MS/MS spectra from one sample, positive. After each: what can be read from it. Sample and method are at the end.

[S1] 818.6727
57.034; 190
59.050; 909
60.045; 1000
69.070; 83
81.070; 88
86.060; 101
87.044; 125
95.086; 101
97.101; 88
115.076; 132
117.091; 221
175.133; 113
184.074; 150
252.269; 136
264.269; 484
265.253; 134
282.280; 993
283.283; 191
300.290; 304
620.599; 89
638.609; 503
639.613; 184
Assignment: C46H92NO10+; most likely C46H91NO10 as [M+H]+. No structure assigned. Eluted at 6.6 min.
Peaks: 57.034: C3H5O+ | 59.050: C3H7O+ | 60.045: C2H6NO+ | 69.070: C5H9+ | 81.070: C6H9+ | 86.060: C4H8NO+ | 87.044: C4H7O2+ | 95.086: C7H11+ | 97.101: C7H13+ | 115.076: C6H11O2+ | 117.091: C6H13O2+ | 175.133: C9H19O3+ | 184.074: C9H12O4+• | 252.269: C17H34N+ | 264.269: C18H34N+ | 265.253: C18H33O+ | 282.280: C18H36NO+ | 300.290: C18H38NO2+ | 620.599: C40H78NO3+ | 638.609: C40H80NO4+

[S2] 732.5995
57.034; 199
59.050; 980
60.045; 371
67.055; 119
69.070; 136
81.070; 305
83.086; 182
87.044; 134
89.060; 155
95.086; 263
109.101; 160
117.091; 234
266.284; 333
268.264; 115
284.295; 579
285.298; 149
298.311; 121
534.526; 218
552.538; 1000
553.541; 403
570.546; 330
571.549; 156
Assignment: [M+H]+ of HexCer 35:0;O3, C41H81NO9. Eluted at 6.6 min.
Peaks: 57.034: C3H5O+ | 59.050: C3H7O+ | 60.045: C2H6NO+ | 67.055: C5H7+ | 69.070: C5H9+ | 81.070: C6H9+ | 83.086: C6H11+ | 87.044: C4H7O2+ | 95.086: C7H11+ | 109.101: C8H13+ | 117.091: C6H13O2+ | 266.284: C18H36N+ | 268.264: C17H34NO+ | 284.295: C18H38NO+ | 298.311: C19H40NO+ | 534.526: C35H68NO2+ | 552.538: C35H70NO3+ | 570.546: C35H72NO4+

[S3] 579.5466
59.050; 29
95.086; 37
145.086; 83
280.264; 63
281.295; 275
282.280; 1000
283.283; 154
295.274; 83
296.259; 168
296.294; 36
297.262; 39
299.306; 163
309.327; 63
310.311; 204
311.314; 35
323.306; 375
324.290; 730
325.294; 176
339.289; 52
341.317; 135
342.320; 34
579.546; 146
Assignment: C36H71N2O3+; most likely C36H70N2O3 as [M+H]+. No structure assigned. Eluted at 6.7 min.
Peaks: 145.086: C7H13O3+ | 280.264: C18H34NO+ | 281.295: C18H37N2+ | 282.280: C18H36NO+ | 295.274: C18H35N2O+ | 296.259: C18H34NO2+ | 299.306: C18H39N2O+ | 309.327: C20H41N2+ | 310.311: C20H40NO+ | 323.306: C20H39N2O+ | 324.290: C20H38NO2+ | 339.289: C21H39O3+ | 341.317: C20H41N2O2+ | 579.546: C36H71N2O3+ (precursor)
Structure candidates for C36H70N2O3 [M+H]+, most likely first: CCCCCCCCCCCCCCCC(=O)NCCN(C(C)=O)C(=O)CCCCCCCCCCCCCCC (in silico) 0.13 | CCCCCCCCCCCCCCCC(=O)N(CCNC(C)=O)C(=O)CCCCCCCCCCCCCCC (in silico) 0.03 | not listed 0.84

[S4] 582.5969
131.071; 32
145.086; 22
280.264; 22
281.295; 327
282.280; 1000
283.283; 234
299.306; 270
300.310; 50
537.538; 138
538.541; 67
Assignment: No confident match or formula. Eluted at 6.8 min.

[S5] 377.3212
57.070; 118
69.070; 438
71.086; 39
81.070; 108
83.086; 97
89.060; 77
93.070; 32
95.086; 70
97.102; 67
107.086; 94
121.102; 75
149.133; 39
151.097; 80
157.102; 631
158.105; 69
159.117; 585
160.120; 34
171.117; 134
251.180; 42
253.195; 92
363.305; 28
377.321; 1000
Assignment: The ion is C28H41+. Eluted at 6.8 min.
Peaks: 57.070: C4H9+ | 69.070: C5H9+ | 71.086: C5H11+ | 81.070: C6H9+ | 83.086: C6H11+ | 93.070: C7H9+ | 95.086: C7H11+ | 97.102: C7H13+ | 107.086: C8H11+ | 121.102: C9H13+ | 149.133: C11H17+ | 157.102: C12H13+ | 159.117: C12H15+ | 171.117: C13H15+ | 251.180: C19H23+ | 253.195: C19H25+ | 363.305: C27H39+ (CH2 lost) | 377.321: C28H41+ (precursor)
Structure candidates for C28H44O2 [M+H-2H2O]+, most likely first: CC1=C(C=CC2=CCCC3(C)C2CCC3C(C)C=CC(C)C(C)C)CC(O)CC1O 0.06 | CC(C)C(C)C=CC(C)C1CCC2C3=C(CCC21C)C1(C)CCC(O)CC1(O)C=C3 (in silico) 0.05 | not listed 0.89

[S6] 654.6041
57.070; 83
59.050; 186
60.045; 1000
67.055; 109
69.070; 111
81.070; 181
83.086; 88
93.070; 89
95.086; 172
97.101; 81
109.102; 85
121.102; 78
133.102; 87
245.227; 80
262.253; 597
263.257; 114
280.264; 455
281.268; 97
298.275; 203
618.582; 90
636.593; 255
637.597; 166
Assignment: The ion is C40H80NO5+. Class: Sphingolipids. Eluted at 7.1 min.
Peaks: 57.070: C4H9+ | 59.050: C3H7O+ | 60.045: C2H6NO+ | 67.055: C5H7+ | 69.070: C5H9+ | 81.070: C6H9+ | 83.086: C6H11+ | 93.070: C7H9+ | 95.086: C7H11+ | 97.101: C7H13+ | 109.102: C8H13+ | 121.102: C9H13+ | 133.102: C10H13+ | 245.227: C18H29+ | 262.253: C18H32N+ | 280.264: C18H34NO+ | 298.275: C18H36NO2+ | 618.582: C40H76NO3+ (2 H2O lost) | 636.593: C40H78NO4+ (H2O lost)

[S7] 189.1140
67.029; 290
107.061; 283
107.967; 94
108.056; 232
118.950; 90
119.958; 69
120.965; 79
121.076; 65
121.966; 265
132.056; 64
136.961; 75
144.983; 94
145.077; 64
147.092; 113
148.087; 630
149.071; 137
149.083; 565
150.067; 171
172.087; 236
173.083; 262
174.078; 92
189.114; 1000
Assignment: The ion is C10H13N4+. Eluted at 7.6 min.
Peaks: 67.029: C3H3N2+ | 107.061: C6H7N2+ (C4H6N2 lost) | 108.056: C5H6N3+ (C5H7N lost) | 121.076: C7H9N2+ (C3H4N2 lost) | 132.056: C7H6N3+ (C3H7N lost) | 145.077: C9H9N2+ (CH4N2 lost) | 147.092: C9H11N2+ (CH2N2 lost) | 148.087: C8H10N3+ (C2H3N lost) | 149.083: C7H9N4+ (C3H4 lost) | 172.087: C10H10N3+ (NH3 lost) | 173.083: C9H9N4+ (CH4 lost) | 189.114: C10H13N4+ (precursor)

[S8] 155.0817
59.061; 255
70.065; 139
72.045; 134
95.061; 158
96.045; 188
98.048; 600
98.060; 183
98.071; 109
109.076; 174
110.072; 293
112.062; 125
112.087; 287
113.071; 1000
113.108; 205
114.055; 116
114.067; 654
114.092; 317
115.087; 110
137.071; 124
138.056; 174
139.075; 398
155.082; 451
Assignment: The ion is C7H11N2O2+. Eluted at 7.7 min.
Peaks: 59.061: C2H7N2+ (C5H4O2 lost) | 70.065: C4H8N+ (C3H3NO2 lost) | 72.045: C3H6NO+ (C4H5NO lost) | 95.061: C5H7N2+ (C2H4O2 lost) | 96.045: C5H6NO+ (C2H5NO lost) | 98.060: C5H8NO+ (C2H3NO lost) | 109.076: C6H9N2+ (CH2O2 lost) | 113.071: C5H9N2O+ (C2H2O lost) | 114.055: C5H8NO2+ (C2H3N lost) | 137.071: C7H9N2O+ (H2O lost) | 138.056: C7H8NO2+ (NH3 lost) | 155.082: C7H11N2O2+ (precursor)

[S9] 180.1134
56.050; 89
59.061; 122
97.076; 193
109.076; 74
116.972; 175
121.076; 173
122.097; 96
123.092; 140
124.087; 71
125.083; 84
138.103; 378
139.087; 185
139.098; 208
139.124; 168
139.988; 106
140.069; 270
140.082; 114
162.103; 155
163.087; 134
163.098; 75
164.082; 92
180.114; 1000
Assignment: The ion is C9H14N3O+. Eluted at 7.7 min.
Peaks: 56.050: C3H6N+ | 59.061: C2H7N2+ | 97.076: C5H9N2+ (C4H5NO lost) | 109.076: C6H9N2+ (C3H5NO lost) | 121.076: C7H9N2+ (C2H5NO lost) | 122.097: C8H12N+ (CH2N2O lost) | 123.092: C7H11N2+ (C2H3NO lost) | 124.087: C6H10N3+ (C3H4O lost) | 138.103: C7H12N3+ (C2H2O lost) | 139.087: C7H11N2O+ (C2H3N lost) | 140.082: C6H10N3O+ (C3H4 lost) | 162.103: C9H12N3+ (H2O lost) | 163.087: C9H11N2O+ (NH3 lost) | 164.082: C8H10N3O+ (CH4 lost) | 180.114: C9H14N3O+ (precursor)

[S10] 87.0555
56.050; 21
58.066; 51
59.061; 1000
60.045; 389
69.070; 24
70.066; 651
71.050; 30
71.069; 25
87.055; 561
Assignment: C3H7N2O+; most likely C3H6N2O as [M+H]+. No structure assigned. Class: Carboxylic acids and derivatives. Eluted at 7.7 min.
Peaks: 59.061: C2H7N2+ (CO lost) | 60.045: C2H6NO+ (HCN lost) | 87.055: C3H7N2O+ (precursor)
Structure candidates for C3H6N2O [M+H]+, most likely first: N-methanimidoyl-N-methylformamide, CN(C=N)C=O 0.28 | 3-aminoazetidin-2-one, NC1CNC1=O 0.07 | N-(methyliminomethyl)formamide, CN=CNC=O 0.05 | not listed 0.60

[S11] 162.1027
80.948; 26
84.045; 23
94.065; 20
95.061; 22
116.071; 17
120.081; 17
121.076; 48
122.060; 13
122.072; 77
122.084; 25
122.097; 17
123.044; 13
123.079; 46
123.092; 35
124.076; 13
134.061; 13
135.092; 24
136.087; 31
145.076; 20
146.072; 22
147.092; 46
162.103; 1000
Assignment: Tentative composition C9H12N3+. Eluted at 7.7 min.
Peaks: 94.065: C6H8N+ (C3H4N2 lost) | 95.061: C5H7N2+ (C4H5N lost) | 120.081: C8H10N+ (CH2N2 lost) | 121.076: C7H9N2+ (C2H3N lost) | 122.072: C6H8N3+ (C3H4 lost) | 122.084: C7H10N2+• | 122.097: C8H12N+ (CN2 lost) | 123.079: C6H9N3+• | 123.092: C7H11N2+ (C2HN lost) | 135.092: C8H11N2+ (HCN lost) | 136.087: C7H10N3+ (C2H2 lost) | 145.076: C9H9N2+ (NH3 lost) | 146.072: C8H8N3+ (CH4 lost) | 162.103: C9H12N3+ (precursor)

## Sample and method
Organism or sample type: Mus musculus
Acquired on: Q Exactive
Study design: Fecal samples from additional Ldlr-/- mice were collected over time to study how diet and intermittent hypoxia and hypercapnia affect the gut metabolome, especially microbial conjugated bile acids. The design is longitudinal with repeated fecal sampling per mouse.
Material: feces
Project: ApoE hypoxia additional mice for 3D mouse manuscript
